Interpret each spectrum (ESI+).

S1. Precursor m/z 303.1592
[93.070, 0.243](C7H9+) [105.070, 0.401](C8H9+) [107.086, 0.297](C8H11+) [119.086, 0.245](C9H11+) [131.086, 0.187](C10H11+) [133.101, 0.194](C10H13+) [143.086, 0.464](C11H11+) [145.101, 0.286](C11H13+) [151.076, 0.241](C9H11O2+) [155.086, 0.220](C12H11+) [157.101, 0.272](C12H13+) [171.080, 0.243](C12H11O+) [183.117, 0.181](C14H15+) [195.117, 0.212](C15H15+) [197.133, 0.611](C15H17+) [225.128, 0.198](C16H17O+) [239.143, 0.256](C17H19O+) [243.138, 0.332](C16H19O2+) [257.154, 0.513](C17H21O2+) [285.149, 0.597](C18H21O3+) [285.185, 0.182] [303.159, 1.000](C18H23O4+ (precursor))
Assignment: Composition C18H23O4+; not identified further. Confidence 1.00. RT 8.8 min.

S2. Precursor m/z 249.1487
[79.054, 0.063](C6H7+) [81.070, 0.120](C6H9+) [95.086, 0.051](C7H11+) [105.070, 0.050](C8H9+) [107.086, 0.153](C8H11+) [109.065, 0.081](C7H9O+) [111.044, 0.094](C6H7O2+) [119.086, 0.063](C9H11+) [125.060, 0.055](C7H9O2+) [135.081, 0.050](C9H11O+) [137.060, 1.000](C8H9O2+) [147.081, 0.044](C10H11O+) [147.117, 0.045](C11H15+) [161.096, 0.057](C11H13O+) [175.148, 0.057](C13H19+) [185.133, 0.080](C14H17+) [189.128, 0.069](C13H17O+) [203.143, 0.085](C14H19O+) [213.127, 0.066](C15H17O+) [217.123, 0.055](C14H17O2+) [231.138, 0.080](C15H19O2+) [249.150, 0.252](C15H21O3+ (precursor))
Assignment: Composition C15H21O3+; not identified further. Confidence 1.00. RT 8.9 min.

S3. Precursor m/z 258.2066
[81.070, 0.102](C6H9+) [83.086, 0.071](C6H11+) [93.070, 0.041](C7H9+) [95.086, 0.086](C7H11+) [97.101, 0.056](C7H13+) [107.086, 0.084](C8H11+) [121.101, 0.069](C9H13+) [163.148, 0.237](C12H19+) [173.133, 0.094](C13H17+) [180.175, 0.269](C12H22N+) [181.159, 0.107](C12H21O+) [198.185, 0.042](C12H24NO+) [208.170, 0.157](C13H22NO+) [226.180, 1.000](C13H24NO2+)
Assignment: Composition C14H28NO3+; not identified further. Class: Fatty Acyls. Confidence 1.00. RT 8.9 min.

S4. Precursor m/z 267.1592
[85.065, 0.069](C5H9O+) [95.086, 0.060](C7H11+) [107.086, 0.050](C8H11+) [137.060, 0.319](C8H9O2+) [137.096, 0.088](C9H13O+) [163.075, 0.064](C10H11O2+) [165.091, 0.045](C10H13O2+) [179.107, 0.116](C11H15O2+) [193.159, 0.056](C13H21O+) [203.143, 0.042](C14H19O+) [205.123, 0.634](C13H17O2+) [221.154, 0.061](C14H21O2+) [231.139, 0.058](C15H19O2+) [249.149, 1.000](C15H21O3+) [267.159, 0.432](C15H23O4+ (precursor))
Assignment: Composition C15H23O4+; not identified further. Confidence 1.00. RT 8.9 min.

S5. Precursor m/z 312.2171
[85.065, 0.052](C5H9O+) [95.086, 0.050](C7H11+) [107.086, 0.061](C8H11+) [123.081, 0.054](C8H11O+) [137.096, 0.089](C9H13O+) [140.144, 0.066] [179.107, 0.080](C11H15O2+) [193.158, 0.051](C13H21O+) [205.087, 0.108] [205.123, 0.367] [221.154, 0.062](C14H21O2+) [231.138, 0.075](C15H19O2+) [235.134, 0.051](C14H19O3+) [249.149, 1.000](C15H21O3+) [249.187, 0.052] [259.169, 0.052](C17H23O2+) [267.159, 0.983](C15H23O4+) [277.143, 0.087] [277.180, 0.080](C17H25O3+) [277.217, 0.081] [295.155, 0.093] [295.191, 0.081](C17H27O4+)
Assignment: Ion C17H30NO4+, likely [M+NH4]+ of C17H26O4; structure open. Confidence 0.97. RT 8.9 min.

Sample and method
Source given for the study: Ocean Environmental Samples
Acquired on: Q Exactive
Method: Q Exactive LC-MS
Dataset: 220420 PlumesBlooms EnvMetabOrbi
